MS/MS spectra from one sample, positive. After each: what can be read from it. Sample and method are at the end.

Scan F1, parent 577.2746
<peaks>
577.275 10000 "C32H42NaO8+ (precursor)"
523.221 69
522.216 352
521.212 1223 "C28H34NaO8+ loss of C4H8"
465.152 109 "C24H26NaO8+ loss of C8H16"
448.143 133
447.139 501 "C24H24NaO7+ loss of C8H18O"
374.200 142
373.196 577
356.189 82
355.185 369 "C20H28NaO4+"
317.135 65
245.077 87 "C12H14NaO4+"
203.070 283 "C12H11O3+"
</peaks>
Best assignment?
Likely formula C32H42O8 ([M+Na]+, ion C32H42NaO8+). Confidence 0.93. It comes off at 461 s.

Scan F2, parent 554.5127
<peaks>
552.399 1053
538.517 1274
537.502 4275
536.500 10000 "C34H66NO3+ loss of H2O"
536.430 1786
519.499 1216
518.494 2600 "C34H64NO2+ loss of 2 H2O"
508.503 837 "C33H66NO2+ loss of CH2O2"
507.492 4451
506.490 7710 "C33H64NO2+ loss of CH4O2"
491.498 1687
490.482 2756
472.484 2419 "C33H62N+ loss of CH6O4"
461.486 1000
460.490 3228 "C32H62N+ loss of C2H6O4"
311.296 1064 "C20H39O2+"
264.264 1855
251.267 913
227.256 1123
226.252 3538 "C15H32N+"
203.070 2129
149.024 1053
</peaks>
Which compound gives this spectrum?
Likely formula C34H67NO4 ([M+H]+, ion C34H68NO4+). Class: Sphingolipids. Confidence 0.94. It comes off at 487 s.

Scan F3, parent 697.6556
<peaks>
696.140 274
695.486 748
695.054 312
694.096 284
638.456 281
457.285 303
362.327 315
361.326 2800
361.255 350
360.320 10000 "C22H43NNaO+"
360.219 410
299.277 265
298.273 905 "C18H36NO2+"
292.983 536
291.898 262
262.256 1050
262.232 338
226.955 498
218.928 268
184.074 2069
158.959 290
149.026 675
</peaks>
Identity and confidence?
The ion is C44H86N2NaO2+. Another ion of the same compound would help confirm this. Confidence 0.90. It comes off at 499 s.

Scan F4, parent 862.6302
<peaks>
861.084 595
861.007 337
860.080 491
859.097 419
859.049 257
845.628 252
844.615 415 "C46H86NO12+ loss of H2O"
521.506 1222
520.506 3677 "C34H66NO2+"
520.404 339
504.520 302
503.495 341
502.495 933
490.493 360
283.282 297
282.276 1560 "C18H36NO+"
265.269 2281
264.267 10000 "C18H34N+"
256.266 339 "C16H34NO+"
253.272 331
252.267 1187 "C17H34N+"
184.069 612
</peaks>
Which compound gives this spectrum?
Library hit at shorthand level: Hex2Cer 18:1;O2/16:0 | C46H87NO13 | [M+H]+. It comes off at 502 s.

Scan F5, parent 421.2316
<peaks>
421.231 7617 "C18H39NaO7P+ (precursor)"
419.337 698
338.194 546
322.145 787
321.142 10000 "C12H27NaO6P+ loss of C6H12O"
321.074 594
318.246 594
255.078 602
222.061 666
221.055 5776
203.043 1428 "C6H13NaO4P+"
158.963 706
155.011 706
146.982 5415
141.098 642
141.075 955
135.007 562
</peaks>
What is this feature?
Likely formula C18H39O7P ([M+Na]+, ion C18H39NaO7P+). Confidence 0.96. It comes off at 505 s.
Chance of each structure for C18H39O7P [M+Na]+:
Tri(butoxyethyl)phosphate, CCCCOCCOP(=O)(OCCOCCCC)OCCOCCCC: 17%
other: 83%

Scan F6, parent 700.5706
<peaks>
698.532 315
682.584 241
631.478 254
630.476 598
629.440 353
520.511 756 "C34H66NO2+ loss of C6H12O6"
502.498 336
409.216 279
375.261 249
349.230 406
283.274 685
282.274 1217
265.268 1295
264.268 10000 "C18H34N+"
253.274 275
252.270 1558 "C17H34N+"
226.949 1373
221.108 363
216.925 230
200.950 306
184.071 699
158.961 300
</peaks>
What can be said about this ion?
[M+H]+ of HexCer 18:1;O2/16:0, C40H77NO8 (rule-based lipid annotation). It comes off at 522 s.

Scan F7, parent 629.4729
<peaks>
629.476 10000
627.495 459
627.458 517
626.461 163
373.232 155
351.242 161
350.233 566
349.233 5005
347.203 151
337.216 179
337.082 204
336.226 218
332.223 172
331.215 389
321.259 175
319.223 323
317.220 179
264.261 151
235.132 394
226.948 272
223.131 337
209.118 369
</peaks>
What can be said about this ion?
No confident match or formula. It comes off at 528 s.

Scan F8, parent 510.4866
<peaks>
283.281 322
282.280 1245 "C18H36NO+"
265.271 1775
264.266 10000 "C18H34N+"
255.256 315
254.243 811
252.266 1394 "C17H34N+"
238.243 214
237.241 1132
236.235 6191 "C16H30N+"
224.240 769
</peaks>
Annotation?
Cer 32:1;O2, C32H63NO3, [M+H]+; ceramide by its class-specific fragments. Sum composition; the individual chains are not resolved. It comes off at 536 s.

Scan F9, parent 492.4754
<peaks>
489.417 443
449.349 364
343.829 483
283.283 382
282.267 1261
282.217 408
265.271 2578
264.266 10000 "C18H34N+"
254.251 756
253.268 751
252.264 1370
252.238 417
237.239 2288
236.235 6069 "C16H30N+"
224.241 914
191.170 312
184.891 751
176.063 422
158.966 443
134.993 342
96.077 312
95.087 329
</peaks>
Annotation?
ceramide; Cer 32:1;O2; C32H63NO3; [M+H-H2O]+. It comes off at 537 s.

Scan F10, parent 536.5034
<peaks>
534.431 379
518.490 203
283.274 237
282.279 1063 "C18H36NO+"
280.266 1101 "C18H34NO+"
265.275 1177
265.235 297
264.267 5918 "C18H34N+"
263.253 2373
262.253 10000 "C18H32N+"
262.169 309
256.268 315
256.244 205
252.268 700 "C17H34N+"
251.251 291
250.255 1346
236.229 245
236.181 255
95.082 215
</peaks>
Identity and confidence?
Cer 34:2;O2, C34H65NO3, [M+H]+; ceramide by its class-specific fragments. Sum composition; the individual chains are not resolved. It comes off at 543 s.

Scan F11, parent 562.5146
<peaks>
560.483 295
283.275 340
282.278 1829 "C18H36NO+"
265.273 2358
264.267 10000 "C18H34N+"
264.212 521
262.256 417
253.268 398
252.265 966
</peaks>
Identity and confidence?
Fragments are those of a ceramide. Mass fits Cer 18:1;O2/18:2, C36H67NO3, as [M+H]+. It comes off at 546 s.

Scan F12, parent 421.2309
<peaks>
421.234 7593 "C18H39NaO7P+ (precursor)"
419.266 765
418.370 689
322.131 1061
321.142 10000 "C12H27NaO6P+ loss of C6H12O"
264.287 475
222.065 938
221.054 5254 "C6H15NaO5P+"
203.046 1860
164.994 641
148.939 503
147.996 551
146.981 7437 "C2H5NaO4P+"
141.086 717
</peaks>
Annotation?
Likely formula C18H39O7P ([M+Na]+, ion C18H39NaO7P+). Confidence 0.98. It comes off at 563 s.
Chance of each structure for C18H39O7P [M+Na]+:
Tri(butoxyethyl)phosphate, CCCCOCCOP(=O)(OCCOCCCC)OCCOCCCC: 17%
other: 83%

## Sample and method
Source given for the study: animalia
Mass spectrometer: maXis
Preparation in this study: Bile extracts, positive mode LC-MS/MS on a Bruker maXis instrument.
Method: positive mode LC-MS/MS, maXis
Material: bile
Data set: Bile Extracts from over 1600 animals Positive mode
Keywords: Bile Acids, Animals, Bile Salts
